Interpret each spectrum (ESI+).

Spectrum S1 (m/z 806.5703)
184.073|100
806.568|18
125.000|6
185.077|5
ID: [M+H]+ of PC 38:6, C46H80NO8P. Eluted at 11.2 min.
Annotated peaks: m/z 125.000 C2H6O4P+; m/z 184.073 C5H15NO4P+; m/z 806.568 C46H81NO8P+ precursor

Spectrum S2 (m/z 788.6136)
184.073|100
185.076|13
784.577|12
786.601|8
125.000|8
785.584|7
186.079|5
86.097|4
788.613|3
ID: Level 3: PC 36:1 | C44H86NO8P | [M+H]+. Eluted at 11.7 min.
Annotated peaks: m/z 125.000 C2H6O4P+; m/z 184.073 C5H15NO4P+; m/z 788.613 C44H87NO8P+ precursor

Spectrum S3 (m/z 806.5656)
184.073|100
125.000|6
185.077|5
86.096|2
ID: [M+H]+ of PC 38:6, C46H80NO8P. Eluted at 12.1 min.
Annotated peaks: m/z 125.000 C2H6O4P+; m/z 184.073 C5H15NO4P+

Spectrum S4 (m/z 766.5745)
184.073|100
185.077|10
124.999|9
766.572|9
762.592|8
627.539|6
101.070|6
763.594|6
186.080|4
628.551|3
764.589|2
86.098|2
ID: ether phosphatidylcholine; PC O-36:5; C44H80NO7P; [M+H]+. Eluted at 11.7 min.
Annotated peaks: m/z 184.073 C5H15NO4P+; m/z 766.572 C44H81NO7P+ precursor

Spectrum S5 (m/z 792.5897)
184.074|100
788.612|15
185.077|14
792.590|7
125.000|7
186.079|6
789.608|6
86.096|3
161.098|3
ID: Lipid: PC O-38:6 (C46H82NO7P, [M+H]+). Eluted at 13.2 min.
Annotated peaks: m/z 125.000 C2H6O4P+; m/z 184.074 C5H15NO4P+; m/z 792.590 C46H83NO7P+ precursor

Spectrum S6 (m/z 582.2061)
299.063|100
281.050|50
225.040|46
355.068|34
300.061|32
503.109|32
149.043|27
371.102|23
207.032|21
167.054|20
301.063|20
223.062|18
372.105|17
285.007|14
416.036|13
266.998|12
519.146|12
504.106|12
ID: Not annotated. Eluted at 12.2 min.

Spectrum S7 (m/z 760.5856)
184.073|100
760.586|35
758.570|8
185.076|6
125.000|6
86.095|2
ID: PC 34:1, C42H82NO8P, [M+H]+; phosphatidylcholine by its class-specific fragments. Eluted at 11.6 min.
Annotated peaks: m/z 125.000 C2H6O4P+; m/z 184.073 C5H15NO4P+; m/z 760.586 C42H83NO8P+ precursor

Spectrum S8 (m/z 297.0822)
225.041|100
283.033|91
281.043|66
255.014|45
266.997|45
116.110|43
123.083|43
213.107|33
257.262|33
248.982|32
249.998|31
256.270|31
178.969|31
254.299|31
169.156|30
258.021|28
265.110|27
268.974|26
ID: No annotation. Eluted at 13.2 min.

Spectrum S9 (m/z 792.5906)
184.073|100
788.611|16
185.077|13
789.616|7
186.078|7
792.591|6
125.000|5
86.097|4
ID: Lipid: PC O-38:6 (C46H82NO7P, [M+H]+). Eluted at 12.7 min.
Annotated peaks: m/z 125.000 C2H6O4P+; m/z 184.073 C5H15NO4P+; m/z 792.591 C46H83NO7P+ precursor

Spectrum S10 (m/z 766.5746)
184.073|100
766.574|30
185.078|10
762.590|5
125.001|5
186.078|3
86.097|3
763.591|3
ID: Level 3: PC O-36:5 | C44H80NO7P | [M+H]+. Eluted at 12.4 min.
Annotated peaks: m/z 125.001 C2H6O4P+; m/z 184.073 C5H15NO4P+; m/z 766.574 C44H81NO7P+ precursor

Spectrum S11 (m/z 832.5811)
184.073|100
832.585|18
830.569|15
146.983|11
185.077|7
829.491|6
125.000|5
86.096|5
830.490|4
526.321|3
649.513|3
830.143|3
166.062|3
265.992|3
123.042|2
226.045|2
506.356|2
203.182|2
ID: Likely formula C48H82NO8P ([M+H]+, ion C48H83NO8P+). Eluted at 11.7 min.
Annotated peaks: m/z 86.096 C5H12N+; m/z 125.000 C2H6O4P+; m/z 184.073 C5H15NO4P+; m/z 832.585 C48H83NO8P+ precursor

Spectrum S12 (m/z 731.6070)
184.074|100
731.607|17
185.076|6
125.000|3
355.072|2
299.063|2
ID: [M+H]+ of SM 36:1;O2, C41H83N2O6P (rule-based lipid annotation). Eluted at 12.7 min.
Annotated peaks: m/z 184.074 C5H15NO4P+; m/z 731.607 C41H84N2O6P+ precursor

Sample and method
Mass spectrometer: maXis 4G
Run type: blank
Study: Nobel twin study blood plasma
